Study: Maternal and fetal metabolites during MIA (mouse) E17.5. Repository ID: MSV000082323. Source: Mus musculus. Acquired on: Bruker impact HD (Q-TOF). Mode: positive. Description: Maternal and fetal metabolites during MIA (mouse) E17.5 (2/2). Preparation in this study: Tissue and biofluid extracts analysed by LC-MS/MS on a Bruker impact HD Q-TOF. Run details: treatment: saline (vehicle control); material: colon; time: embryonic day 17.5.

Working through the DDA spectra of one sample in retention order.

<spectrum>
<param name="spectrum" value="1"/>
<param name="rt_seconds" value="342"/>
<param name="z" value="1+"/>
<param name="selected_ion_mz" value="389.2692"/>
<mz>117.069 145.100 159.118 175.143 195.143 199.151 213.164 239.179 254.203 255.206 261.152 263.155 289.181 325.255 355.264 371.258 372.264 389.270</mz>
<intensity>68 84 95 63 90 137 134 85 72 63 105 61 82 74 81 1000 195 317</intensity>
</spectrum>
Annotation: Composition C24H37O4+; not identified further. Estimated probability 0.95.
Assigned peaks: 159.118 C12H15+; 213.164 C16H21+ (loss of C8H16O4); 289.181 C18H25O3+ (loss of C6H12O); 371.258 C24H35O3+ (loss of H2O); 389.270 C24H37O4+ precursor

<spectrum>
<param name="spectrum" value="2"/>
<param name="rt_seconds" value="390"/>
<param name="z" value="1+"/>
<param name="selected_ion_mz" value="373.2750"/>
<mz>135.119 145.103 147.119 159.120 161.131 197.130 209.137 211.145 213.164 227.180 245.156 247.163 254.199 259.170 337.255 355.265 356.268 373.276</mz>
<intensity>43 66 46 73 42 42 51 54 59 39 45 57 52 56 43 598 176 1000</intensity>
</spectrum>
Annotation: Composition C24H37O3+; not identified further. Likely class: Steroids and steroid derivatives. Estimated probability 0.97.
Assigned peaks: 213.164 C16H21+ (loss of C8H16O3); 227.180 C17H23+ (loss of C7H14O3); 259.170 C17H23O2+ (loss of C7H14O); 355.265 C24H35O2+ (loss of H2O); 373.276 C24H37O3+ precursor

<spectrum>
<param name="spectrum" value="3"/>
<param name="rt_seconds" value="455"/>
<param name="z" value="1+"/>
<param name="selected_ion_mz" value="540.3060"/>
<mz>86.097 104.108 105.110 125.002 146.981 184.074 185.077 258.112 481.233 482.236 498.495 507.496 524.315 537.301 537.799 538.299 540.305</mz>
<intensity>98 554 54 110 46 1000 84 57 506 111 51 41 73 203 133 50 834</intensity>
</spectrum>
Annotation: Composition C26H48NNaO7P+; not identified further. Likely class: Glycerophospholipids. Estimated probability 0.99.
Assigned peaks: 86.097 C5H12N+; 104.108 C5H14NO+; 481.233 C23H39NaO7P+ (loss of C3H9N); 540.305 C26H48NNaO7P+ precursor

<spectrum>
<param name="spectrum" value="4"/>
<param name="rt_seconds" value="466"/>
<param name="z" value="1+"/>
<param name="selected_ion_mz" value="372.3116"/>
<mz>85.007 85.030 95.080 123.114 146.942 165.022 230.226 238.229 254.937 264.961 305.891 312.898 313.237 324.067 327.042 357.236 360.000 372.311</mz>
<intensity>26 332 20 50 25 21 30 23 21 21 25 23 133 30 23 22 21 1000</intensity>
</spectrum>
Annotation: Composition C21H42NO4+; not identified further. Likely class: Fatty Acyls. Estimated probability 0.98.
Assigned peaks: 85.030 C4H5O2+; 372.311 C21H42NO4+ precursor

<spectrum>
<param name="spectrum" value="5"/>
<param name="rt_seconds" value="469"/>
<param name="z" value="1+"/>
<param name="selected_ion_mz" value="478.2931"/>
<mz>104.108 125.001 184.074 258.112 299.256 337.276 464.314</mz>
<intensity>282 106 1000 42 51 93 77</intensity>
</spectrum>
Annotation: Composition C23H45NO7P+; not identified further. Estimated probability 1.00.
Assigned peaks: 104.108 C5H14NO+; 125.001 C2H6O4P+; 184.074 C5H15NO4P+; 258.112 C8H21NO6P+; 337.276 C21H37O3+ (loss of C2H8NO4P)

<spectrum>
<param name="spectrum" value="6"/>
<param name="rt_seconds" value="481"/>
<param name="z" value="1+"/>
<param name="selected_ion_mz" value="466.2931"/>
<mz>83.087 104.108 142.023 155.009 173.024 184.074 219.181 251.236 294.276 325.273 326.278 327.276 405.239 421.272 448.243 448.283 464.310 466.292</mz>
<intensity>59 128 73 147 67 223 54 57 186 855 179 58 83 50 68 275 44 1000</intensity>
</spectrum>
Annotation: Level 4: C22H45NO7P+.
Assigned peaks: 104.108 C5H14NO+; 184.074 C5H15NO4P+; 421.272 C21H42O6P+ (loss of CH3NO); 448.283 C22H43NO6P+ (loss of H2O); 466.292 C22H45NO7P+ precursor

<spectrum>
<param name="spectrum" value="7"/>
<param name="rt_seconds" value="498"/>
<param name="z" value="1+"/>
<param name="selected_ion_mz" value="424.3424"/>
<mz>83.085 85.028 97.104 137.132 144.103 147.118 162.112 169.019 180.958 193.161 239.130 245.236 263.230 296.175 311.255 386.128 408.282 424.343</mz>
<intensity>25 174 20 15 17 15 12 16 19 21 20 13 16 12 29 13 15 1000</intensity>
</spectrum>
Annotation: Composition C25H46NO4+; not identified further. Likely class: Fatty Acyls. Estimated probability 0.95.
Assigned peaks: 83.085 C6H11+; 85.028 C4H5O2+; 137.132 C10H17+; 144.103 C7H14NO2+; 147.118 C11H15+; 162.112 C7H16NO3+; 239.130 C13H19O4+ (loss of C12H27N); 424.343 C25H46NO4+ precursor

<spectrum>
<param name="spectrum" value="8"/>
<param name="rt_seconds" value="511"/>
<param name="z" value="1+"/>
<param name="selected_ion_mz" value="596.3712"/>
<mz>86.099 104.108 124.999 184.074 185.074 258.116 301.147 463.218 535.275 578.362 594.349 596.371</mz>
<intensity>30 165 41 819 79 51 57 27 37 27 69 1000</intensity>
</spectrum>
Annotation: LPC 24:6, C32H54NO7P, [M+H]+; lysophosphatidylcholine by its class-specific fragments.
Assigned peaks: 104.108 C5H14NO+; 124.999 C2H6O4P+; 184.074 C5H15NO4P+; 596.371 C32H55NO7P+ precursor

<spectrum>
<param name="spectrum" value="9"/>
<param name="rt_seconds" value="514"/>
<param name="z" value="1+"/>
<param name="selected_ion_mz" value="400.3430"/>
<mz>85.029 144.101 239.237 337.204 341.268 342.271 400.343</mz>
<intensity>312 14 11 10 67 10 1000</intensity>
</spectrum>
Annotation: Composition C23H46NO4+; not identified further. Likely class: Fatty Acyls. Estimated probability 1.00.
Assigned peaks: 85.029 C4H5O2+; 400.343 C23H46NO4+ precursor

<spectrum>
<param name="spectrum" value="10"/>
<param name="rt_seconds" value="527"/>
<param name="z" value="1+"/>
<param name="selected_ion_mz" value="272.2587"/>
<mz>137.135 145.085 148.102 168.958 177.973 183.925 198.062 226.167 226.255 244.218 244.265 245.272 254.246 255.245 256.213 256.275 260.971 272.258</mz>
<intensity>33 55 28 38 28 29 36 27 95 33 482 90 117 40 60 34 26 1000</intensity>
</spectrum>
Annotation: Composition C16H34NO2+; not identified further. Estimated probability 0.99.
Assigned peaks: 226.255 C15H32N+ (loss of CH2O2); 244.265 C15H34NO+ (loss of CO); 272.258 C16H34NO2+ precursor

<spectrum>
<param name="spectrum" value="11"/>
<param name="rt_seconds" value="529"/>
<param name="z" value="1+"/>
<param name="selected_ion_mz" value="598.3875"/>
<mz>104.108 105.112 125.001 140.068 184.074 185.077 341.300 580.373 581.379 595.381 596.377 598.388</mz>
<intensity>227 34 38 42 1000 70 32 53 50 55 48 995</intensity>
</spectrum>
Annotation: Fragments are those of a lysophosphatidylcholine. Mass fits LPC 24:5, C32H56NO7P, as [M+H]+.
Assigned peaks: 104.108 C5H14NO+; 184.074 C5H15NO4P+; 598.388 C32H57NO7P+ precursor

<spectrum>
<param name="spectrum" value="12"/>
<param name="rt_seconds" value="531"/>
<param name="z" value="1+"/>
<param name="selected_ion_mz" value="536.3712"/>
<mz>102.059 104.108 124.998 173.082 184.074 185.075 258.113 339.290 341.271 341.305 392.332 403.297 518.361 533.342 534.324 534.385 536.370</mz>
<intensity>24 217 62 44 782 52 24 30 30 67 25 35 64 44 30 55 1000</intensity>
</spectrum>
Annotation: Level 3: LPC 19:1 | C27H54NO7P | [M+H]+.
Assigned peaks: 173.082 C8H13O4+; 184.074 C5H15NO4P+; 518.361 C27H53NO6P+ (loss of H2O); 536.370 C27H55NO7P+ precursor

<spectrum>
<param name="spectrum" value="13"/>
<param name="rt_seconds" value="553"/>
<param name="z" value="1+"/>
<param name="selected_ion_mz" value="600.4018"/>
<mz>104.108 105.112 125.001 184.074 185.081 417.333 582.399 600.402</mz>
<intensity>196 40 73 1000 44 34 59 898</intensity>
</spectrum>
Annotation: [M+H]+ of LPC 24:4, C32H58NO7P (rule-based lipid annotation). The chain is known only by its carbons and double bonds.
Assigned peaks: 104.108 C5H14NO+; 125.001 C2H6O4P+; 184.074 C5H15NO4P+; 185.081 C9H13O4+; 600.402 C32H59NO7P+ precursor

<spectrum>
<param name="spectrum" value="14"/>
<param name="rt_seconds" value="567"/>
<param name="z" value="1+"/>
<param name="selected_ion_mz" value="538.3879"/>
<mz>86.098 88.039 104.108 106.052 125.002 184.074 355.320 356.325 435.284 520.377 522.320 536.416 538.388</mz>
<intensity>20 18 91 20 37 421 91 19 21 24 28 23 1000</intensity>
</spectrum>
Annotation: lysophosphatidylcholine; LPC 19:0; C27H56NO7P; [M+H]+.
Assigned peaks: 86.098 C5H12N+; 104.108 C5H14NO+; 184.074 C5H15NO4P+; 520.377 C27H55NO6P+ (loss of H2O); 538.388 C27H57NO7P+ precursor

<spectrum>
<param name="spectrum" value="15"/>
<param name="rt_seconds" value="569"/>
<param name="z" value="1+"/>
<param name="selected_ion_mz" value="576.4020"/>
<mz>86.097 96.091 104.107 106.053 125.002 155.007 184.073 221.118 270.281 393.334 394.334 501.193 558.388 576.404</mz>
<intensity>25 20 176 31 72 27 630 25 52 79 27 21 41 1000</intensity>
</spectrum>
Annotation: Lipid: LPC 22:2 (C30H58NO7P, [M+H]+). The chain is known only by its carbons and double bonds.
Assigned peaks: 104.107 C5H14NO+; 184.073 C5H15NO4P+; 394.334 C24H44NO3+ (loss of C6H15O4P); 576.404 C30H59NO7P+ precursor

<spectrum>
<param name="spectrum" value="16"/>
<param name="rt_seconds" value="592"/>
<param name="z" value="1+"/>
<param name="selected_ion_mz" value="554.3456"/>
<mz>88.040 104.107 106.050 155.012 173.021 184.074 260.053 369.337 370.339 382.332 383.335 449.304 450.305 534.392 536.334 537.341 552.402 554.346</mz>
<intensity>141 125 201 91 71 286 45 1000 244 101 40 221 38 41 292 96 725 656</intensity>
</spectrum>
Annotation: Lipid LPS 20:0 (C26H52NO9P, [M+H]+); chains and positions are not fixed. Estimated probability 0.92.
Assigned peaks: 88.040 C3H6NO2+; 104.107 C5H14NO+; 106.050 C3H8NO3+; 155.012 C3H8O5P+; 173.021 C3H10O6P+; 184.074 C5H15NO4P+; 260.053 C6H15NO8P+; 369.337 C23H45O3+ (loss of C3H8NO6P); 382.332 C23H44NO3+ (loss of C3H9O6P); 449.304 C23H46O6P+ (loss of C3H7NO3); 554.346 C26H53NO9P+ precursor

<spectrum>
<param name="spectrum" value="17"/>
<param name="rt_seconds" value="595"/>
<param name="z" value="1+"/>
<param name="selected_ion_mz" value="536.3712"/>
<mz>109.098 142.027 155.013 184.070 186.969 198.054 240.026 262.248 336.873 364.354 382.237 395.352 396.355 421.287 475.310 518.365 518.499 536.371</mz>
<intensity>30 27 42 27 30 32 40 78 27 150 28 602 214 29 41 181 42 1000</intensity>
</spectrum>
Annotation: lysophosphatidylethanolamine; LPE 22:1; C27H54NO7P; [M+H]+. Double-bond position and branching are not determined.
Assigned peaks: 142.027 C2H9NO4P+; 198.054 C5H13NO5P+; 382.237 C17H37NO6P+ (loss of C10H18O); 395.352 C25H47O3+ (loss of C2H8NO4P); 421.287 C25H42O3P+ (loss of C2H13NO4); 536.371 C27H55NO7P+ precursor

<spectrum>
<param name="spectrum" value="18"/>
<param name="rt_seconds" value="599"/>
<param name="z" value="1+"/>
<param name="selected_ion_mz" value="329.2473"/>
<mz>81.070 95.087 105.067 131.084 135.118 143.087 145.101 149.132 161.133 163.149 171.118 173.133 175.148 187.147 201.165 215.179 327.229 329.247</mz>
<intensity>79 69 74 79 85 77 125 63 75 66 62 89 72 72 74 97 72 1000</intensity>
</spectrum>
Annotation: Composition C22H33O2+; not identified further. Estimated probability 1.00.
Assigned peaks: 81.070 C6H9+; 135.118 C10H15+ (loss of C12H18O2); 145.101 C11H13+ (loss of C11H20O2); 149.132 C11H17+ (loss of C11H16O2); 161.133 C12H17+ (loss of C10H16O2); 163.149 C12H19+ (loss of C10H14O2); 171.118 C13H15+ (loss of C9H18O2); 173.133 C13H17+ (loss of C9H16O2); 175.148 C13H19+ (loss of C9H14O2); 201.165 C15H21+ (loss of C7H12O2); 329.247 C22H33O2+ precursor

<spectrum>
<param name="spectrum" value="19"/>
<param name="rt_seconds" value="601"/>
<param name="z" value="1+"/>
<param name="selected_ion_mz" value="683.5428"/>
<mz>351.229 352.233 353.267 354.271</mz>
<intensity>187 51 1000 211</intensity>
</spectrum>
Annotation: Composition C38H76NaO8+; not identified further. Estimated probability 0.95.
Assigned peaks: 353.267 C19H38NaO4+

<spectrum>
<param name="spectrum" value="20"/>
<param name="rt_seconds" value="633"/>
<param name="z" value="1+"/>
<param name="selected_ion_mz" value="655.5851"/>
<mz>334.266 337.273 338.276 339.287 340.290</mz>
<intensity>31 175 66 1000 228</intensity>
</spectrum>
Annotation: Composition C38H80NaO6+; not identified further. Estimated probability 0.91.
Assigned peaks: 339.287 C19H40NaO3+
